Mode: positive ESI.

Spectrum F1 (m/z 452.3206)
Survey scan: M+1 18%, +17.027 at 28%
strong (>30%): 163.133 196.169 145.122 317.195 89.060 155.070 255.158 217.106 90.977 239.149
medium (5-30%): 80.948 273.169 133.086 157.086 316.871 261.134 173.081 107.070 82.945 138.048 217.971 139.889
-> The ion is C22H46NO8+. (p = 0.97). RT 399 s. Energy setting: 25.
Annotated peaks: m/z 89.060 C4H9O2+ | m/z 107.070 C4H11O3+ | m/z 133.086 C6H13O3+ | m/z 145.122 C8H17O2+ | m/z 155.070 C8H11O3+ | m/z 157.086 C8H13O3+ | m/z 163.133 C8H19O3+ | m/z 173.081 C8H13O4+ | m/z 196.169 C12H22NO+ | m/z 217.106 C10H17O5+ | m/z 239.149 C10H23O6+

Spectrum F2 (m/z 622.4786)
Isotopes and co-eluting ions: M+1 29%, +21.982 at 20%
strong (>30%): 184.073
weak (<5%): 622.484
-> Lipid PC O-25:0 (C33H68NO7P, [M+H]+); chains and positions are not fixed. (p = 0.97). RT 381 s. Energy setting: 25.
Annotated peaks: m/z 184.073 C5H15NO4P+ | m/z 622.484 C33H69NO7P+ precursor

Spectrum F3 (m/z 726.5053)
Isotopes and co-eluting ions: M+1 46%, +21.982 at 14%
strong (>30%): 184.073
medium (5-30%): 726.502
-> C40H73NO8P+; most likely C40H72NO8P as [M+H]+. No structure assigned. Likely class: Glycerophospholipids. (p = 1.00). RT 424 s. Energy setting: 25.
Annotated peaks: m/z 184.073 C5H15NO4P+ | m/z 726.502 C40H73NO8P+ precursor

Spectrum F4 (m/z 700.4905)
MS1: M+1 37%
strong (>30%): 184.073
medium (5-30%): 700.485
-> Level 3: PC 30:3 | C38H70NO8P | [M+H]+. Sum composition; the individual chains are not resolved. RT 411 s. Energy setting: 25.
Annotated peaks: m/z 184.073 C5H15NO4P+ | m/z 700.485 C38H71NO8P+ precursor

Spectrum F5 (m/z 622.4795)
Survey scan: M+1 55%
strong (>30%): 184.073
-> Lipid PC O-25:0 (C33H68NO7P, [M+H]+); chains and positions are not fixed. (p = 0.97). RT 401 s. Energy setting: 25.
Annotated peaks: m/z 184.073 C5H15NO4P+

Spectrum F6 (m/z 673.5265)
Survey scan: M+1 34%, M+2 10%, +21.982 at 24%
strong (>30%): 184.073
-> C37H74N2O6P+; most likely C37H73N2O6P as [M+H]+. No structure assigned. Likely class: Sphingolipids. (p = 1.00). RT 390 s. Energy setting: 25.
Annotated peaks: m/z 184.073 C5H15NO4P+

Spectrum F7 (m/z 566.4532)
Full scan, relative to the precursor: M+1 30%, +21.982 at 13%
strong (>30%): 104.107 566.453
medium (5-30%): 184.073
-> The ion is C30H65NO6P+. Likely class: Glycerophospholipids. (p = 1.00). RT 407 s. Energy setting: 25.
Annotated peaks: m/z 104.107 C5H14NO+ | m/z 184.073 C5H15NO4P+ | m/z 566.453 C30H65NO6P+ precursor

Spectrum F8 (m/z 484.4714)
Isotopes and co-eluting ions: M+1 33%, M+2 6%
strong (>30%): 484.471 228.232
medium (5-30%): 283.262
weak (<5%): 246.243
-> Ion formula probably C30H62NO3+. Likely class: Fatty Acyls. (p = 0.84). RT 393 s. Energy setting: 25.
Possible structures for C30H61NO3 [M+H]+ (probability): CCCCCCCCCCCCCCCC(=O)OCCN(CCO)CCCCCCCCCC (in silico) 10% | other 90%
Annotated peaks: m/z 228.232 C14H30NO+ | m/z 246.243 C14H32NO2+ | m/z 283.262 C18H35O2+ | m/z 484.471 C30H62NO3+ precursor

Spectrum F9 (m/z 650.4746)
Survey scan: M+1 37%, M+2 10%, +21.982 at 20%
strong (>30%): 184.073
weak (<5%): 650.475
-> The ion is C34H69NO8P+. Likely class: Glycerophospholipids. (p = 1.00). RT 386 s. Energy setting: 25.
Annotated peaks: m/z 184.073 C5H15NO4P+ | m/z 650.475 C34H69NO8P+ precursor

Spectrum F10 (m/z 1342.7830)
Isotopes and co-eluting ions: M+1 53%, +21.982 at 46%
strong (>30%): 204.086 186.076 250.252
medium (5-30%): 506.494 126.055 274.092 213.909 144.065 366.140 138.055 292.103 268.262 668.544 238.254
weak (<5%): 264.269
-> C64H116N3O26+; most likely C64H115N3O26 as [M+H]+. No structure assigned. (p = 0.91). RT 416 s. Energy setting: 25.
Possible structures for C64H115N3O26 [M+H]+ (probability): CCCCCCCCCCCCC=CC(O)C(COC1OC(CO)C(OC2OC(CO)C(OC3OC(CO)C(O)C(O)C3NC(C)=O)C(OC3(C(=O)O)CC(O)C(NC(C)=O)C(C(O)C(O)CO)O3)C2O)C(O)C1O)NC(=O)CCCCCCCCCCCCCCC (in silico) 8% | GM2 d18:1/15:0, CCCCCCCCCCCCCC=CC(O)C(COC1OC(CO)C(OC2OC(CO)C(OC3OC(CO)C(O)C(O)C3NC(C)=O)C(OC3(C(=O)O)CC(O)C(NC(C)=O)C(C(O)C(O)CO)O3)C2O)C(O)C1O)NC(=O)CCCCCCCCCCCCCC 4% | other 88%
Annotated peaks: m/z 126.055 C6H8NO2+ | m/z 138.055 C7H8NO2+ | m/z 144.065 C6H10NO3+ | m/z 186.076 C8H12NO4+ | m/z 204.086 C8H14NO5+ | m/z 238.254 C16H32N+ | m/z 264.269 C18H34N+ | m/z 274.092 C11H16NO7+ | m/z 292.103 C11H18NO8+ | m/z 366.140 C14H24NO10+ | m/z 506.494 C33H64NO2+

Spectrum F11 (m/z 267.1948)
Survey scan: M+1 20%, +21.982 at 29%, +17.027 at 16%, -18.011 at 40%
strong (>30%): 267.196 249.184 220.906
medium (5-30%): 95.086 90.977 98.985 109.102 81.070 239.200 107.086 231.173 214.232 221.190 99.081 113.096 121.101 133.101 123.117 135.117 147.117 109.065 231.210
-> The ion is C16H27O3+. (p = 0.94). RT 412 s. Energy setting: 25.
Annotated peaks: m/z 81.070 C6H9+ | m/z 95.086 C7H11+ | m/z 99.081 C6H11O+ | m/z 107.086 C8H11+ | m/z 109.065 C7H9O+ | m/z 109.102 C8H13+ | m/z 113.096 C7H13O+ | m/z 121.101 C9H13+ | m/z 123.117 C9H15+ | m/z 133.101 C10H13+ | m/z 135.117 C10H15+ | m/z 147.117 C11H15+ | m/z 221.190 C15H25O+ (loss of CH2O2) | m/z 239.200 C15H27O2+ (loss of CO) | m/z 249.184 C16H25O2+ (loss of H2O) | m/z 267.196 C16H27O3+ precursor

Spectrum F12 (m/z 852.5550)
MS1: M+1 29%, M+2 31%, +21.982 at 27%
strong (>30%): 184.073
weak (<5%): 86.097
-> PC 42:11, C50H78NO8P, [M+H]+; phosphatidylcholine by its class-specific fragments. RT 428 s. Energy setting: 25.
Annotated peaks: m/z 86.097 C5H12N+ | m/z 184.073 C5H15NO4P+

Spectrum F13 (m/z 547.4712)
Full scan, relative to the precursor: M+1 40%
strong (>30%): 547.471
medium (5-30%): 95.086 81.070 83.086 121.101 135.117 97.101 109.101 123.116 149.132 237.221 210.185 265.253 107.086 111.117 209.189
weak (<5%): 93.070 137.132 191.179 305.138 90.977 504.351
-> The ion is C35H63O4+. Likely class: Glycerolipids. (p = 0.99). RT 420 s. Energy setting: 25.
Annotated peaks: m/z 81.070 C6H9+ | m/z 83.086 C6H11+ | m/z 93.070 C7H9+ | m/z 95.086 C7H11+ | m/z 97.101 C7H13+ | m/z 107.086 C8H11+ | m/z 109.101 C8H13+ | m/z 111.117 C8H15+ | m/z 121.101 C9H13+ | m/z 123.116 C9H15+ | m/z 135.117 C10H15+ | m/z 137.132 C10H17+ | m/z 149.132 C11H17+ | m/z 191.179 C14H23+ | m/z 209.189 C14H25O+ | m/z 237.221 C16H29O+ | m/z 265.253 C18H33O+ | m/z 547.471 C35H63O4+ precursor

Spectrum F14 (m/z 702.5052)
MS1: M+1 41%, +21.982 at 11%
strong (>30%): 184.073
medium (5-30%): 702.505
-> C38H73NO8P+; most likely C38H72NO8P as [M+H]+. No structure assigned. Likely class: Glycerophospholipids. (p = 1.00). RT 418 s. Energy setting: 25.
Annotated peaks: m/z 184.073 C5H15NO4P+ | m/z 702.505 C38H73NO8P+ precursor

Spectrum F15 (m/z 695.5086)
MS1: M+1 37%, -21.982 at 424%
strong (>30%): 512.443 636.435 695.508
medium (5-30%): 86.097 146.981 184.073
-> C37H73N2NaO6P+; most likely C37H73N2O6P as [M+Na]+. No structure assigned. Likely class: Sphingolipids. (p = 0.96). RT 389 s. Energy setting: 25.
Annotated peaks: m/z 86.097 C5H12N+ | m/z 146.981 C2H5NaO4P+ | m/z 512.443 C32H59NNaO2+ | m/z 636.435 C34H64NNaO6P+ (loss of C3H9N) | m/z 695.508 C37H73N2NaO6P+ precursor

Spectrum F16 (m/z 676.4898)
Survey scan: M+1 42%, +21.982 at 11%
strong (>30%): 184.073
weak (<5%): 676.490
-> Lipid PC 28:1 (C36H70NO8P, [M+H]+); chains and positions are not fixed. (p = 0.99). RT 406 s. Energy setting: 25.
Annotated peaks: m/z 184.073 C5H15NO4P+ | m/z 676.490 C36H71NO8P+ precursor

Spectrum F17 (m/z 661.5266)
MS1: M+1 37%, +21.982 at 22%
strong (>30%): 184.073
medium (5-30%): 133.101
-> sphingomyelin; SM 31:1;O2; C36H73N2O6P; [M+H]+. RT 422 s. Energy setting: 25.
Annotated peaks: m/z 133.101 C10H13+ | m/z 184.073 C5H15NO4P+

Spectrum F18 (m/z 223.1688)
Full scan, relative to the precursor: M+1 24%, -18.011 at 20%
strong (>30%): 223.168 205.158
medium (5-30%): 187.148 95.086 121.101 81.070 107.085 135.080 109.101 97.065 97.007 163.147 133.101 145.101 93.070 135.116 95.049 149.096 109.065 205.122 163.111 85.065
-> The ion is C14H23O2+. (p = 0.98). RT 428 s. Energy setting: 25.
Annotated peaks: m/z 81.070 C6H9+ | m/z 85.065 C5H9O+ | m/z 93.070 C7H9+ | m/z 95.049 C6H7O+ | m/z 95.086 C7H11+ | m/z 97.065 C6H9O+ | m/z 107.085 C8H11+ | m/z 109.065 C7H9O+ | m/z 109.101 C8H13+ | m/z 121.101 C9H13+ | m/z 133.101 C10H13+ (loss of C4H10O2) | m/z 135.080 C9H11O+ (loss of C5H12O) | m/z 135.116 C10H15+ (loss of C4H8O2) | m/z 145.101 C11H13+ (loss of C3H10O2) | m/z 149.096 C10H13O+ (loss of C4H10O) | m/z 163.111 C11H15O+ (loss of C3H8O) | m/z 163.147 C12H19+ (loss of C2H4O2) | m/z 187.148 C14H19+ (loss of 2 H2O) | m/z 205.158 C14H21O+ (loss of H2O) | m/z 223.168 C14H23O2+ precursor

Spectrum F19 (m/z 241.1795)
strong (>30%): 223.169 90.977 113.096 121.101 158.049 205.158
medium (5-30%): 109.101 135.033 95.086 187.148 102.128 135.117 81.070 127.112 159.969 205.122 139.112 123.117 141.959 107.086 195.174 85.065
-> The ion is C14H25O3+. (p = 0.99). RT 385 s. Energy setting: 25.
Annotated peaks: m/z 81.070 C6H9+ | m/z 85.065 C5H9O+ | m/z 95.086 C7H11+ | m/z 107.086 C8H11+ | m/z 109.101 C8H13+ | m/z 113.096 C7H13O+ | m/z 121.101 C9H13+ | m/z 123.117 C9H15+ | m/z 127.112 C8H15O+ | m/z 135.117 C10H15+ | m/z 139.112 C9H15O+ | m/z 187.148 C14H19+ (loss of 3 H2O) | m/z 195.174 C13H23O+ (loss of CH2O2) | m/z 205.158 C14H21O+ (loss of 2 H2O) | m/z 223.169 C14H23O2+ (loss of H2O)

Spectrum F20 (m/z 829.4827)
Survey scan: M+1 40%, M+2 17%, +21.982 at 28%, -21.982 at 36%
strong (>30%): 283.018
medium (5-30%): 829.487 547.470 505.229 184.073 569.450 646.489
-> Lipid PI 32:2 (C41H75O13P, [M+Na]+); chains and positions are not fixed. (p = 0.94). RT 417 s. Energy setting: 25.
Annotated peaks: m/z 283.018 C6H13NaO9P+ | m/z 547.470 C33H64NaO4+ | m/z 829.487 C41H75NaO13P+ precursor

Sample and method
Source: Homo sapiens
Mass spectrometer: ABI Sciex 6600 TripleTOF
This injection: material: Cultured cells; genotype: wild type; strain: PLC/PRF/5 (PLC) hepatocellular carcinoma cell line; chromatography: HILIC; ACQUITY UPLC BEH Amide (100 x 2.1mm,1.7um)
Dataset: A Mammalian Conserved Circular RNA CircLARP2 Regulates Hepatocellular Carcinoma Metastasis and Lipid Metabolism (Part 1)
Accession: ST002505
